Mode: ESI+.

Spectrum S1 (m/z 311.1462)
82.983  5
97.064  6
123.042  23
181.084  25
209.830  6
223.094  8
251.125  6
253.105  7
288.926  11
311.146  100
Likely formula C14H24O6 ([M+Na]+, ion C14H24NaO6+). RT 2.0 min.
Peak formulas, by exact mass: 97.064: C6H9O+ | 123.042: C5H8NaO2+ (loss of C9H16O4) | 181.084: C8H14NaO3+ (loss of C6H10O3) | 223.094: C10H16NaO4+ (loss of C4H8O2) | 251.125: C12H20NaO4+ (loss of C2H4O2) | 253.105: C11H18NaO5+ (loss of C3H6O) | 311.146: precursor
Possible structures for C14H24O6 [M+Na]+ (probability): CCOC1C(C2COC(C)(C)O2)OC2OC(C)(C)OC21 (0.23) | CCC1(O)C(C2COC(C)(C)O2)OC2OC(C)(C)OC21 (0.05) | C=CC(O)(C1COC(C)(C)O1)C(O)C1COC(C)(C)O1 (0.05) | not listed (0.67)

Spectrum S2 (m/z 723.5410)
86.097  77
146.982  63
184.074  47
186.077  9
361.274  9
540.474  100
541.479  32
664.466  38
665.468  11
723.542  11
Likely formula C39H77N2O6P ([M+Na]+, ion C39H77N2NaO6P+). Likely class: Sphingolipids. RT 2.4 min.
Peak formulas, by exact mass: 86.097: C5H12N+ | 146.982: C2H5NaO4P+ | 540.474: C34H63NNaO2+ (loss of C5H14NO4P) | 664.466: C36H68NNaO6P+ (loss of C3H9N) | 723.542: precursor

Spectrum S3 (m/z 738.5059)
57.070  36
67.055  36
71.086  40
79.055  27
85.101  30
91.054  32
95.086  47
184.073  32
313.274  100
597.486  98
Ion formula C41H73NO8P+; adduct and structure open. Likely class: Glycerophospholipids. RT 2.6 min.
Peak formulas, by exact mass: 57.070: C4H9+ | 67.055: C5H7+ | 71.086: C5H11+ | 79.055: C6H7+ | 85.101: C6H13+ | 91.054: C7H7+ | 95.086: C7H11+ | 184.073: C5H15NO4P+ | 313.274: C19H37O3+

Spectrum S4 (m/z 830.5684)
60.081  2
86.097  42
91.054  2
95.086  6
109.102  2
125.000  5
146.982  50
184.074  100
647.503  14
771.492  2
Ion formula C46H82NNaO8P+; adduct and structure open. Likely class: Glycerophospholipids. RT 5.2 min.
Peak formulas, by exact mass: 86.097: C5H12N+ | 95.086: C7H11+ | 146.982: C2H5NaO4P+

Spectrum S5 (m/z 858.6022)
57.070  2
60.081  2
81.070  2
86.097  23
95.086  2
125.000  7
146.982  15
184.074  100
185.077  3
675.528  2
Likely formula C50H84NO8P ([M+H]+, ion C50H85NO8P+). Likely class: Glycerophospholipids. RT 2.5 min.
Peak formulas, by exact mass: 86.097: C5H12N+ | 125.000: C2H6O4P+ | 184.074: C5H15NO4P+

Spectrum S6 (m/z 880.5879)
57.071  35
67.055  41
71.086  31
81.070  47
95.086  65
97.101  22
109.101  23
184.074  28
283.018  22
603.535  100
Ion formula C45H87NO13P+; adduct and structure open. Likely class: Glycerophospholipids. RT 2.3 min.
Peak formulas, by exact mass: 57.071: C4H9+ | 67.055: C5H7+ | 71.086: C5H11+ | 81.070: C6H9+ | 95.086: C7H11+ | 97.101: C7H13+ | 109.101: C8H13+ | 184.074: C5H15NO4P+ | 603.535: C39H71O4+

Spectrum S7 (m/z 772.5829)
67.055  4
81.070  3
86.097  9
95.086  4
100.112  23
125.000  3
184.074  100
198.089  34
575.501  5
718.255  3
Ion formula C43H83NO8P+; adduct and structure open. Likely class: Glycerophospholipids. RT 4.3 min.
Peak formulas, by exact mass: 67.055: C5H7+ | 86.097: C5H12N+ | 100.112: C6H14N+ | 184.074: C5H15NO4P+ | 198.089: C6H17NO4P+

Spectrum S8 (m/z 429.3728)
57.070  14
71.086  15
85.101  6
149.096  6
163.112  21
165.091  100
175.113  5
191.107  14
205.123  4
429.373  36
Ion formula C29H49O2+; adduct and structure open. Likely class: Prenol lipids. RT 3.3 min.
Peak formulas, by exact mass: 57.070: C4H9+ | 71.086: C5H11+ | 85.101: C6H13+ | 149.096: C10H13O+ | 163.112: C11H15O+ | 165.091: C10H13O2+ | 175.113: C12H15O+ | 191.107: C12H15O2+ | 205.123: C13H17O2+ | 429.373: precursor

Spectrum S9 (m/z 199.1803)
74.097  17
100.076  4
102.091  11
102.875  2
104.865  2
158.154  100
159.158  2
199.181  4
Ion formula C11H23N2O+; adduct and structure open. Likely class: Organic carbonic acids and derivatives. RT 2.8 min.
Peak formulas, by exact mass: 74.097: C4H12N+ (loss of C7H11NO) | 100.076: C5H10NO+ (loss of C6H13N) | 102.091: C5H12NO+ (loss of C6H11N) | 158.154: C9H20NO+ (loss of C2H3N) | 199.181: precursor
